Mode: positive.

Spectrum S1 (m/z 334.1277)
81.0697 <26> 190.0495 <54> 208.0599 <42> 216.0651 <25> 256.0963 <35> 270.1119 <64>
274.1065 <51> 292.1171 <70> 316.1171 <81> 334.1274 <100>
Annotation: Likely formula C17H19NO6 ([M+H]+, ion C17H20NO6+). Estimated probability 0.90. It comes off at 232 s.
Peak assignments: 81.0697 C6H9+; 190.0495 C10H8NO3+; 208.0599 C10H10NO4+; 216.0651 C12H10NO3+; 256.0963 C15H14NO3+ (C2H6O3 lost); 270.1119 C16H16NO3+ (CH2O2 + H2O lost); 274.1065 C15H16NO4+ (C2H4O2 lost); 292.1171 C15H18NO5+ (C2H2O lost); 316.1171 C17H18NO5+ (H2O lost); 334.1274 C17H20NO6+ (precursor)

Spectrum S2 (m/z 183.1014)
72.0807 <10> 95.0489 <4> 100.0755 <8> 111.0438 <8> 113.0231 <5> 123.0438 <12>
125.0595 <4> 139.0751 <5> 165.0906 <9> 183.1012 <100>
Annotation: Ion formula C10H15O3+; adduct and structure open. Estimated probability 0.98. It comes off at 232 s.
Peak assignments: 95.0489 C6H7O+ (C4H8O2 lost); 111.0438 C6H7O2+ (C4H8O lost); 113.0231 C5H5O3+ (C5H10 lost); 123.0438 C7H7O2+ (C3H8O lost); 125.0595 C7H9O2+ (C3H6O lost); 139.0751 C8H11O2+ (C2H4O lost); 165.0906 C10H13O2+ (H2O lost); 183.1012 C10H15O3+ (precursor)

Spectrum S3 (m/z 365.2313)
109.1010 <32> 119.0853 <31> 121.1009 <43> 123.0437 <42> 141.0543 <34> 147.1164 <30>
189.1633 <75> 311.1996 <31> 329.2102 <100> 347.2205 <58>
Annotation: Ion formula C21H33O5+; adduct and structure open. Estimated probability 1.00. It comes off at 233 s.
Peak assignments: 109.1010 C8H13+; 119.0853 C9H11+; 121.1009 C9H13+; 123.0437 C7H7O2+; 141.0543 C7H9O3+; 147.1164 C11H15+; 189.1633 C14H21+; 311.1996 C21H27O2+ (3 H2O lost); 329.2102 C21H29O3+ (2 H2O lost); 347.2205 C21H31O4+ (H2O lost)

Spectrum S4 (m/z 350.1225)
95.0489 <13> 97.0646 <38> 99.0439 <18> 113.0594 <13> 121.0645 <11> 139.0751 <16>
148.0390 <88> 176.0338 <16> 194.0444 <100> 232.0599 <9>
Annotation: Likely formula C17H19NO7 ([M+H]+, ion C17H20NO7+). Estimated probability 0.96. It comes off at 234 s.
Peak assignments: 95.0489 C6H7O+; 97.0646 C6H9O+; 99.0439 C5H7O2+; 113.0594 C6H9O2+; 121.0645 C8H9O+; 139.0751 C8H11O2+; 148.0390 C8H6NO2+; 176.0338 C9H6NO3+; 194.0444 C9H8NO4+; 232.0599 C12H10NO4+

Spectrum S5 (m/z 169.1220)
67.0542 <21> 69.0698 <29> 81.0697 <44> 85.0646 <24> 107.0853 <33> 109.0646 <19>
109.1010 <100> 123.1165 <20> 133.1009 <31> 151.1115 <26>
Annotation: Likely formula C10H16O2 ([M+H]+, ion C10H17O2+). Estimated probability 0.91. It comes off at 235 s.
Candidates for C10H16O2 [M+H]+, with the chance of each: 14% Jasmine lactone, CCC=CCC1CCCC(=O)O1; 4% UNII-X12NB2ST6R, CCC=CCCC1CCC(=O)O1; 82% not listed
Peak assignments: 67.0542 C5H7+; 69.0698 C5H9+; 81.0697 C6H9+ (C4H8O2 lost); 85.0646 C5H9O+ (C5H8O lost); 107.0853 C8H11+ (C2H6O2 lost); 109.0646 C7H9O+ (C3H8O lost); 109.1010 C8H13+ (C2H4O2 lost); 123.1165 C9H15+ (CH2O2 lost); 133.1009 C10H13+ (2 H2O lost); 151.1115 C10H15O+ (H2O lost)

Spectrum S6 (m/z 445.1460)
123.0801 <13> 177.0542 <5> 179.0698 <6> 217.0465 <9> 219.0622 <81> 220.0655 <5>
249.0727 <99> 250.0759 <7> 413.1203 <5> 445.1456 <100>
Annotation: Likely formula C21H26O9 ([M+Na]+, ion C21H26NaO9+). Estimated probability 0.98. It comes off at 236 s.
Peak assignments: 123.0801 C8H11O+; 177.0542 C10H9O3+; 179.0698 C10H11O3+; 217.0465 C10H10NaO4+; 219.0622 C10H12NaO4+; 249.0727 C11H14NaO5+; 413.1203 C20H22NaO8+ (CH4O lost); 445.1456 C21H26NaO9+ (precursor)

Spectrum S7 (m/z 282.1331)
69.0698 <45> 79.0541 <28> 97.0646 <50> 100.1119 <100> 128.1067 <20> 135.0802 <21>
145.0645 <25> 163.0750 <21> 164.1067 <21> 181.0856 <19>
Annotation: Ion formula C14H20NO5+; adduct and structure open. Estimated probability 0.93. It comes off at 237 s.
Peak assignments: 69.0698 C5H9+; 79.0541 C6H7+; 97.0646 C6H9O+; 100.1119 C6H14N+; 128.1067 C7H14NO+; 135.0802 C9H11O+; 145.0645 C10H9O+; 163.0750 C10H11O2+; 164.1067 C10H14NO+; 181.0856 C10H13O3+

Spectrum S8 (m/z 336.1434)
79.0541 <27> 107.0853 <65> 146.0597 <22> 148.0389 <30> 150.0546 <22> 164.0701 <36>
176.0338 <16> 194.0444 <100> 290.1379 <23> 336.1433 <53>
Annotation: Likely formula C17H21NO6 ([M+H]+, ion C17H22NO6+). Likely class: Carboxylic acids and derivatives. Estimated probability 0.97. It comes off at 237 s.
Peak assignments: 79.0541 C6H7+; 107.0853 C8H11+; 146.0597 C9H8NO+; 148.0389 C8H6NO2+; 150.0546 C8H8NO2+; 164.0701 C9H10NO2+; 176.0338 C9H6NO3+; 194.0444 C9H8NO4+; 290.1379 C16H20NO4+ (CH2O2 lost); 336.1433 C17H22NO6+ (precursor)

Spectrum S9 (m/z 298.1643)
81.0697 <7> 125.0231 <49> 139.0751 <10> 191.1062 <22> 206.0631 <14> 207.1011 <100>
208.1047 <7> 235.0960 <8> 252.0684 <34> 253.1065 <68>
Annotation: Likely formula C15H20O5 ([M+NH4]+, ion C15H24NO5+). Estimated probability 0.96. It comes off at 238 s.
Peak assignments: 81.0697 C6H9+; 125.0231 C6H5O3+; 139.0751 C8H11O2+; 191.1062 C12H15O2+; 207.1011 C12H15O3+ (C3H9NO2 lost); 235.0960 C13H15O4+ (C2H9NO lost); 253.1065 C13H17O5+ (C2H7N lost)

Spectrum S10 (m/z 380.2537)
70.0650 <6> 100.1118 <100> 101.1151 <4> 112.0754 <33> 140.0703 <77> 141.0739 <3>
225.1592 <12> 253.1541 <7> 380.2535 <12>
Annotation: Ion formula C20H34N3O4+; adduct and structure open. Estimated probability 0.98. It comes off at 239 s.
Peak assignments: 70.0650 C4H8N+; 100.1118 C6H14N+; 112.0754 C6H10NO+; 140.0703 C7H10NO2+; 225.1592 C12H21N2O2+; 253.1541 C13H21N2O3+; 380.2535 C20H34N3O4+ (precursor)

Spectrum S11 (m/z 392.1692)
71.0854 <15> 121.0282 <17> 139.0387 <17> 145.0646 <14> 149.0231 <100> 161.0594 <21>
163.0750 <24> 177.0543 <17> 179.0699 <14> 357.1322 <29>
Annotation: Likely formula C20H22O7 ([M+NH4]+, ion C20H26NO7+). Estimated probability 0.96. It comes off at 239 s.
Peak assignments: 71.0854 C5H11+; 121.0282 C7H5O2+; 139.0387 C7H7O3+; 145.0646 C10H9O+; 149.0231 C8H5O3+; 161.0594 C10H9O2+; 163.0750 C10H11O2+; 177.0543 C10H9O3+; 179.0699 C10H11O3+; 357.1322 C20H21O6+ (H2O + NH3 lost)

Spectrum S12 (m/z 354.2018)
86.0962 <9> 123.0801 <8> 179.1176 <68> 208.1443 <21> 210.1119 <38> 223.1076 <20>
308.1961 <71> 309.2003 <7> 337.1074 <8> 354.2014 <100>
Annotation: Level 4: C17H27N3O5 | [M+H]+. It comes off at 239 s.
Peak assignments: 86.0962 C5H12N+; 123.0801 C8H11O+; 179.1176 C10H15N2O+; 208.1443 C11H18N3O+; 210.1119 C11H16NO3+; 223.1076 C11H15N2O3+; 308.1961 C16H26N3O3+ (CH2O2 lost); 354.2014 C17H28N3O5+ (precursor)

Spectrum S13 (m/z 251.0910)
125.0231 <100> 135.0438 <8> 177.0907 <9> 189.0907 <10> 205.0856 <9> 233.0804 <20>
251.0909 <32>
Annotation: Ion formula C13H15O5+; adduct and structure open. Estimated probability 1.00. It comes off at 240 s.
Peak assignments: 125.0231 C6H5O3+; 135.0438 C8H7O2+; 177.0907 C11H13O2+ (C2H2O3 lost); 189.0907 C12H13O2+ (CH2O3 lost); 205.0856 C12H13O3+ (CH2O2 lost); 233.0804 C13H13O4+ (H2O lost); 251.0909 C13H15O5+ (precursor)

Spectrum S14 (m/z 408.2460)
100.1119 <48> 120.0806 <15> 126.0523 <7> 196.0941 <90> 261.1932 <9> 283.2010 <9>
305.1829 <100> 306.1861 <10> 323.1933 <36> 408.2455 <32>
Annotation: Likely formula C19H35N3O5 ([M+Na]+, ion C19H35N3NaO5+). Likely class: Carboxylic acids and derivatives. Estimated probability 0.92. It comes off at 240 s.
Peak assignments: 100.1119 C6H14N+; 120.0806 C8H10N+; 126.0523 C4H9NNaO2+; 196.0941 C8H15NNaO3+; 261.1932 C14H26N2NaO+; 283.2010 C15H27N2O3+; 305.1829 C15H26N2NaO3+; 323.1933 C15H28N2NaO4+ (C4H7NO lost); 408.2455 C19H35N3NaO5+ (precursor)

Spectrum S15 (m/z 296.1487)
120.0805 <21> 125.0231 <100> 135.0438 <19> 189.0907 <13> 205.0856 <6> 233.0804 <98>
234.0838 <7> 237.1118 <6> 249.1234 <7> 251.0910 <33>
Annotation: Ion formula C15H22NO5+; adduct and structure open. Estimated probability 0.98. It comes off at 242 s.
Peak assignments: 125.0231 C6H5O3+; 135.0438 C8H7O2+; 189.0907 C12H13O2+; 205.0856 C12H13O3+ (C3H9NO2 lost); 233.0804 C13H13O4+ (C2H9NO lost); 237.1118 C13H17O4+ (C2H5NO lost); 251.0910 C13H15O5+ (C2H7N lost)

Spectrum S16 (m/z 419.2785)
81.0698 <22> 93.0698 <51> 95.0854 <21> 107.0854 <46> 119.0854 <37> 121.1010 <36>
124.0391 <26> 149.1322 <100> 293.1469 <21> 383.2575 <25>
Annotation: Ion formula C25H39O5+; adduct and structure open. Estimated probability 1.00. It comes off at 243 s.
Peak assignments: 81.0698 C6H9+; 93.0698 C7H9+; 95.0854 C7H11+; 107.0854 C8H11+; 119.0854 C9H11+; 121.1010 C9H13+; 149.1322 C11H17+; 383.2575 C25H35O3+ (2 H2O lost)

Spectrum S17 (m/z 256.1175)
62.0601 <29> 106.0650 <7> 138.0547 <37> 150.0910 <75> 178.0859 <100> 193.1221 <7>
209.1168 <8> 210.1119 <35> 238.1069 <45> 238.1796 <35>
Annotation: Likely formula C12H17NO5 ([M+H]+, ion C12H18NO5+). Estimated probability 0.95. It comes off at 246 s.
Peak assignments: 62.0601 C2H8NO+; 106.0650 C7H8N+; 138.0547 C7H8NO2+; 150.0910 C9H12NO+; 178.0859 C10H12NO2+ (C2H6O3 lost); 210.1119 C11H16NO3+ (CH2O2 lost); 238.1069 C12H16NO4+ (H2O lost)

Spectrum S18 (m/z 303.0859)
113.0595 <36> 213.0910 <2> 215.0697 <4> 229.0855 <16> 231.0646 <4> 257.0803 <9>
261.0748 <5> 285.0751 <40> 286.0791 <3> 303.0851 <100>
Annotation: Likely formula C16H14O6 ([M+H]+, ion C16H15O6+). Estimated probability 0.94. It comes off at 246 s.
Peak assignments: 113.0595 C6H9O2+; 213.0910 C14H13O2+ (C2H2O4 lost); 215.0697 C13H11O3+ (C3H4O3 lost); 229.0855 C14H13O3+ (C2H2O3 lost); 231.0646 C13H11O4+ (C3H4O2 lost); 257.0803 C15H13O4+ (CH2O2 lost); 261.0748 C14H13O5+ (C2H2O lost); 285.0751 C16H13O5+ (H2O lost); 303.0851 C16H15O6+ (precursor)

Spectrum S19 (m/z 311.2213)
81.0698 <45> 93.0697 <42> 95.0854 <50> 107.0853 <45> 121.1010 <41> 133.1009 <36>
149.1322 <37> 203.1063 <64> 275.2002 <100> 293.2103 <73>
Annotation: The ion is best explained as C18H31O4+. It comes off at 247 s.
Peak assignments: 81.0698 C6H9+; 93.0697 C7H9+; 95.0854 C7H11+; 107.0853 C8H11+; 121.1010 C9H13+; 133.1009 C10H13+; 149.1322 C11H17+; 275.2002 C18H27O2+ (2 H2O lost); 293.2103 C18H29O3+ (H2O lost)

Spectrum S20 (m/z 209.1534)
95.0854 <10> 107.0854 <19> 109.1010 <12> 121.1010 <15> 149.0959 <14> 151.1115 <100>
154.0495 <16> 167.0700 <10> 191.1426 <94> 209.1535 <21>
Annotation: Ion formula C13H21O2+; adduct and structure open. Estimated probability 1.00. It comes off at 248 s.
Peak assignments: 95.0854 C7H11+; 107.0854 C8H11+; 109.1010 C8H13+; 121.1010 C9H13+ (C4H8O2 lost); 149.0959 C10H13O+ (C3H8O lost); 151.1115 C10H15O+ (C3H6O lost); 191.1426 C13H19O+ (H2O lost); 209.1535 C13H21O2+ (precursor)

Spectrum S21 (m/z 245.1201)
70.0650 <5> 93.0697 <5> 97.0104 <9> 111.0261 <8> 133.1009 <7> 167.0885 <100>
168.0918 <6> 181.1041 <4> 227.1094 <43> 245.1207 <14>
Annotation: Ion formula C12H21O3S+; adduct and structure open. Estimated probability 0.99. It comes off at 250 s.
Peak assignments: 93.0697 C7H9+; 97.0104 C5H5S+; 111.0261 C6H7S+; 133.1009 C10H13+; 167.0885 C10H15S+ (C2H6O3 lost); 181.1041 C11H17S+ (CH2O2 + H2O lost); 227.1094 C12H19O2S+ (H2O lost); 245.1207 C12H21O3S+ (precursor)

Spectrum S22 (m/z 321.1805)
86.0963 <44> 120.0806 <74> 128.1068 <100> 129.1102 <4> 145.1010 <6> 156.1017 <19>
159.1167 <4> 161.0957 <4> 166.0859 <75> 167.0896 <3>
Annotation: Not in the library, but it fragments like Valylphenylalanine (CC(C)C(N)C(=O)NC(Cc1ccccc1)C(=O)O) offset by +56.0262 = +C3H4O. That gives C17H24N2O4 ([M+H]+). The formula is firmer than the structure. It comes off at 251 s.
Peak assignments: 120.0806 C8H10N+; 128.1068 C7H14NO+; 161.0957 C11H13O+; 166.0859 C9H12NO2+

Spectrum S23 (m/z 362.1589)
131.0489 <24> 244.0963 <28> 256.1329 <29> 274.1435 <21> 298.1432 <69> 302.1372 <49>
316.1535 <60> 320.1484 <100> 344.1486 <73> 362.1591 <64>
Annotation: Likely formula C19H23NO6 ([M+H]+, ion C19H24NO6+). Estimated probability 0.96. It comes off at 251 s.
Peak assignments: 131.0489 C9H7O+; 244.0963 C14H14NO3+; 256.1329 C16H18NO2+; 274.1435 C16H20NO3+ (C3H4O3 lost); 298.1432 C18H20NO3+ (CH2O2 + H2O lost); 302.1372 C17H20NO4+ (C2H4O2 lost); 316.1535 C18H22NO4+ (CH2O2 lost); 320.1484 C17H22NO5+ (C2H2O lost); 344.1486 C19H22NO5+ (H2O lost); 362.1591 C19H24NO6+ (precursor)

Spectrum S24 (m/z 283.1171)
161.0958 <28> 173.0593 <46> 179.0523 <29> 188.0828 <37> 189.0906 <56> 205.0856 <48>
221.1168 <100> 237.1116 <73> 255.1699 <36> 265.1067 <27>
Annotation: Likely formula C14H18O6 ([M+H]+, ion C14H19O6+). Estimated probability 0.92. It comes off at 252 s.
Peak assignments: 161.0958 C11H13O+; 173.0593 C11H9O2+; 188.0828 C12H12O2+•; 189.0906 C12H13O2+ (C2H6O4 lost); 205.0856 C12H13O3+ (C2H6O3 lost); 221.1168 C13H17O3+ (CH2O3 lost); 237.1116 C13H17O4+ (CH2O2 lost); 265.1067 C14H17O5+ (H2O lost)

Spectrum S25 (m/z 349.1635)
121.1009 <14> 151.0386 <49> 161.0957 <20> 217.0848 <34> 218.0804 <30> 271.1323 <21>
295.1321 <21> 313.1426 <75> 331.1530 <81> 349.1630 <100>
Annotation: Likely formula C19H24O6 ([M+H]+, ion C19H25O6+). Estimated probability 0.80. It comes off at 252 s.
Peak assignments: 121.1009 C9H13+; 151.0386 C8H7O3+; 161.0957 C11H13O+; 217.0848 C13H13O3+; 271.1323 C17H19O3+ (C2H6O3 lost); 295.1321 C19H19O3+ (3 H2O lost); 313.1426 C19H21O4+ (2 H2O lost); 331.1530 C19H23O5+ (H2O lost); 349.1630 C19H25O6+ (precursor)

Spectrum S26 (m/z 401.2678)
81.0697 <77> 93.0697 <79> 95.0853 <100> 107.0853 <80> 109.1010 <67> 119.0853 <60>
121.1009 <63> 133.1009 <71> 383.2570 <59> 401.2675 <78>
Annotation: Ion formula C25H37O4+; adduct and structure open. Estimated probability 1.00. It comes off at 253 s.
Peak assignments: 81.0697 C6H9+; 93.0697 C7H9+; 95.0853 C7H11+; 107.0853 C8H11+; 109.1010 C8H13+; 119.0853 C9H11+; 121.1009 C9H13+; 133.1009 C10H13+; 383.2570 C25H35O3+ (H2O lost); 401.2675 C25H37O4+ (precursor)

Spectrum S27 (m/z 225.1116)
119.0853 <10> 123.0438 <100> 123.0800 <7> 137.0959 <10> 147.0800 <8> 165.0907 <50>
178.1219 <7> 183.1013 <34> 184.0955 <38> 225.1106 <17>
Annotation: Likely formula C12H16O4 ([M+H]+, ion C12H17O4+). Estimated probability 0.95. It comes off at 254 s.
Peak assignments: 119.0853 C9H11+; 123.0438 C7H7O2+; 123.0800 C8H11O+; 137.0959 C9H13O+ (C3H4O3 lost); 147.0800 C10H11O+ (C2H6O3 lost); 165.0907 C10H13O2+ (C2H4O2 lost); 183.1013 C10H15O3+ (C2H2O lost); 225.1106 C12H17O4+ (precursor)

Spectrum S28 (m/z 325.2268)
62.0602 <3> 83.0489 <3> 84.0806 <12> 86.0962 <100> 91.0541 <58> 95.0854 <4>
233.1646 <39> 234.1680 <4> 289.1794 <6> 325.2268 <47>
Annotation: Putatively Denatonium (C21H29N2O, [M]+): CC[N+](CC)(CC(=O)Nc1c(C)cccc1C)Cc1ccccc1. Class: Carboxylic acids and derivatives. It comes off at 256 s.
Peak assignments: 84.0806 C5H10N+; 86.0962 C5H12N+; 91.0541 C7H7+ benzyl/tropylium; 233.1646 C14H21N2O+ (C7H8 lost); 325.2268 C21H29N2O+ (precursor)

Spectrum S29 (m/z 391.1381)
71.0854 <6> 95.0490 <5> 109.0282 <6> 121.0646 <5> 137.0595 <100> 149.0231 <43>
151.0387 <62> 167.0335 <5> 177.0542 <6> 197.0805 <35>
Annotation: Ion formula C20H23O8+; adduct and structure open. Estimated probability 1.00. It comes off at 256 s.
Peak assignments: 71.0854 C5H11+; 95.0490 C6H7O+; 109.0282 C6H5O2+; 121.0646 C8H9O+; 137.0595 C8H9O2+; 149.0231 C8H5O3+; 151.0387 C8H7O3+; 167.0335 C8H7O4+; 177.0542 C10H9O3+; 197.0805 C10H13O4+

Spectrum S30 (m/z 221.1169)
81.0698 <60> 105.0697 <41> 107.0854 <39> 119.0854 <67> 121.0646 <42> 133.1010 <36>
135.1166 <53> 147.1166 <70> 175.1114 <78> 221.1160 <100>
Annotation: Ion formula C13H17O3+; adduct and structure open. Estimated probability 1.00. It comes off at 257 s.
Peak assignments: 81.0698 C6H9+; 105.0697 C8H9+; 107.0854 C8H11+; 119.0854 C9H11+; 121.0646 C8H9O+; 133.1010 C10H13+ (C3H4O3 lost); 135.1166 C10H15+ (C3H2O3 lost); 147.1166 C11H15+ (C2H2O3 lost); 175.1114 C12H15O+ (CH2O2 lost); 221.1160 C13H17O3+ (precursor)

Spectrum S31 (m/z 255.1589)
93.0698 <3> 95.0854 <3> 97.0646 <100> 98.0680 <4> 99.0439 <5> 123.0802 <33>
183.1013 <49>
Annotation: Best ion formula, uncertain: C14H23O4+. Estimated probability 0.84. It comes off at 257 s.
Peak assignments: 97.0646 C6H9O+; 99.0439 C5H7O2+; 123.0802 C8H11O+; 183.1013 C10H15O3+ (C4H8O lost)

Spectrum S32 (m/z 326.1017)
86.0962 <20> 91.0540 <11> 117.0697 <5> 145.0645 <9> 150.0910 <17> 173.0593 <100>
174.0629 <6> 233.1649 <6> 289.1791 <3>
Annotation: Ion formula C18H16NO5+; adduct and structure open. Likely class: Benzene and substituted derivatives. Estimated probability 1.00. It comes off at 259 s.
Peak assignments: 91.0540 C7H7+; 117.0697 C9H9+; 145.0645 C10H9O+; 173.0593 C11H9O2+

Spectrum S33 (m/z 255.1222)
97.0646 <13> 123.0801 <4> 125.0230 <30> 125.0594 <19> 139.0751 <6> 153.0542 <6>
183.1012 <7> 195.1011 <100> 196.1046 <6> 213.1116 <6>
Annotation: Likely formula C13H18O5 ([M+H]+, ion C13H19O5+). Estimated probability 1.00. It comes off at 259 s.
Peak assignments: 97.0646 C6H9O+; 123.0801 C8H11O+; 125.0230 C6H5O3+; 125.0594 C7H9O2+; 139.0751 C8H11O2+; 153.0542 C8H9O3+; 183.1012 C10H15O3+ (C3H4O2 lost); 195.1011 C11H15O3+ (C2H4O2 lost); 213.1116 C11H17O4+ (C2H2O lost)

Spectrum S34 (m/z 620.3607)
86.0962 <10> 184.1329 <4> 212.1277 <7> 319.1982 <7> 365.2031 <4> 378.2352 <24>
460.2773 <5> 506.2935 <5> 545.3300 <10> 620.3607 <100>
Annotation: Likely formula C29H51N5O8 ([M+Na]+, ion C29H51N5NaO8+). Likely class: Carboxylic acids and derivatives. Estimated probability 0.94. It comes off at 260 s.
Peak assignments: 86.0962 C5H12N+; 184.1329 C10H18NO2+; 212.1277 C11H18NO3+; 319.1982 C16H28N2NaO3+; 506.2935 C23H41N5NaO6+; 545.3300 C27H46N4NaO6+ (C2H5NO2 lost); 620.3607 C29H51N5NaO8+ (precursor)

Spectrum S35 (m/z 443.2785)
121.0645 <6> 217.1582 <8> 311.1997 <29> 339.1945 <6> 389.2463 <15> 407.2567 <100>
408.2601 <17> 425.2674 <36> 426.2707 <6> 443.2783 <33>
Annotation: Ion formula C27H39O5+; adduct and structure open. Estimated probability 1.00. It comes off at 261 s.
Peak assignments: 121.0645 C8H9O+; 217.1582 C15H21O+; 311.1997 C21H27O2+; 339.1945 C22H27O3+; 389.2463 C27H33O2+ (3 H2O lost); 407.2567 C27H35O3+ (2 H2O lost); 425.2674 C27H37O4+ (H2O lost); 443.2783 C27H39O5+ (precursor)

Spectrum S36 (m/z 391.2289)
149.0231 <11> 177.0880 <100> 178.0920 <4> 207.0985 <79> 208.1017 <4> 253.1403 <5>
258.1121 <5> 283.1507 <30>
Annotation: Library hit: Hexa(methoxymethyl)melamine; C15H30N6O6; [M+H]+; COCN(COC)c1nc(N(COC)COC)nc(N(COC)COC)n1. Isomers are not excluded. (Organic nitrogen compounds / Organonitrogen compounds). It comes off at 262 s.
Peak assignments: 177.0880 C7H9N6+; 207.0985 C8H11N6O+

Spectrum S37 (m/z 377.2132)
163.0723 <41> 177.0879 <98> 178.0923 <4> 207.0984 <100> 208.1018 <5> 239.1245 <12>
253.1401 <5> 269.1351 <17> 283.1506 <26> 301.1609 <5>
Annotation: [M+H]+ of C14H28N6O6; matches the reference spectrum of COCN(CO)c1nc(N(COC)COC)nc(N(COC)COC)n1. No standard was run, so an isomer is possible. It comes off at 263 s.
Peak assignments: 163.0723 C6H7N6+; 177.0879 C7H9N6+; 207.0984 C8H11N6O+; 283.1506 C11H19N6O3+ (C3H10O3 lost); 301.1609 C11H21N6O4+ (C3H8O2 lost)

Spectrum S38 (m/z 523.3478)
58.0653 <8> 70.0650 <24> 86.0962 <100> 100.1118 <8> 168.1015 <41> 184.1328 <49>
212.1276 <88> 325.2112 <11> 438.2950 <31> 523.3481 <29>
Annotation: Likely formula C27H46N4O6 ([M+H]+, ion C27H47N4O6+). Likely class: Peptidomimetics. Estimated probability 0.97. It comes off at 263 s.
Peak assignments: 58.0653 C3H8N+; 70.0650 C4H8N+; 86.0962 C5H12N+; 100.1118 C6H14N+; 168.1015 C9H14NO2+; 184.1328 C10H18NO2+; 212.1276 C11H18NO3+; 325.2112 C17H29N2O4+; 438.2950 C23H40N3O5+ (C4H7NO lost); 523.3481 C27H47N4O6+ (precursor)

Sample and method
Source: Alternaria
MS platform: Q Exactive
Time: 3 weeks
Extract: ethyl acetate
Method: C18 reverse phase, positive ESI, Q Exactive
Material: fungal culture extract
Data set: Chemical and Genetic Fungal Diversity
Keywords: LCMS, ALTERNARIA
Repository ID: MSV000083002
